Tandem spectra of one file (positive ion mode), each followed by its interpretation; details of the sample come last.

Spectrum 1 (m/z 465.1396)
71.0494=56
72.9060=35
85.0285=110 C4H5O2+
167.0337=198 C8H7O4+
179.2043=38
209.0443=585 C10H9O5+
257.0814=198 C15H13O4+
285.0761=390 C16H13O5+
303.0864=999 C16H15O6+
319.0460=80 C15H11O8+
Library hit: C1(CO)OC(OC2C=CC(O)(c3cc(=O)c4c(O)cc(OC)cc4o3)C=C2)C(O)C(O)C1O; C22H24O11; [M+H]+. A positional isomer or stereoisomer could give the same spectrum. (Organooxygen compounds). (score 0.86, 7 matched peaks). Observed at 59 s.

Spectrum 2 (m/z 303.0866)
121.0285=52 C7H5O2+
141.0545=43 C7H9O3+
167.0338=191 C8H7O4+
209.0443=999 C10H9O5+ loss of C6H6O
257.0807=38
285.0756=84 C16H13O5+ loss of H2O
303.0863=394 C16H15O6+ (precursor)
Composition C16H15O6+; not identified further. Observed at 73 s.

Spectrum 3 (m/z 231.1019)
105.0698=36
119.0857=52 C9H11+
131.0492=243 C9H7O+
159.0442=40 C10H7O2+ loss of C4H8O
161.0600=34
189.0546=999 C11H9O3+ loss of C3H6
203.0701=71 C12H11O3+ loss of C2H4
231.1017=224 C14H15O3+ (precursor)
Composition C14H15O3+; not identified further. Observed at 154 s.

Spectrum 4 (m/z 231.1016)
131.0491=192 C9H7O+
159.0441=38
161.0598=33
189.0545=999 C11H9O3+ loss of C3H6
203.0701=74 C12H11O3+ loss of C2H4
231.1015=250 C14H15O3+ (precursor)
Composition C14H15O3+; not identified further. Likely class: Coumarins and derivatives. Observed at 169 s.

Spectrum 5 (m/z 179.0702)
105.0699=129 C8H9+ loss of C2H2O3
133.0647=739 C9H9O+ loss of CH2O2
151.0392=27
161.0596=999 C10H9O2+ loss of H2O
179.0702=160 C10H11O3+ (precursor)
Likely formula C10H10O3 ([M+H]+, ion C10H11O3+). Observed at 169 s.
Ranked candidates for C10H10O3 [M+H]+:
  Mellein, CC1Cc2cccc(O)c2C(=O)O1, p=0.27
  Isosclerone, O=C1CCC(O)c2cccc(O)c21, p=0.05
  3-(3-hydroxy-4-methylphenyl)prop-2-enoic acid, Cc1ccc(C=CC(=O)O)cc1O, p=0.04
  3-ethyl-7-hydroxy-3H-2-benzofuran-1-one, CCC1OC(=O)c2c(O)cccc21, p=0.03
  other, p=0.61

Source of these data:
Instrument: Q Exactive
Preparation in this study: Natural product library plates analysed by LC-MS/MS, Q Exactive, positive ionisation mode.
Run details: material: natural product library plate; method: Q Exactive, positive mode
Project: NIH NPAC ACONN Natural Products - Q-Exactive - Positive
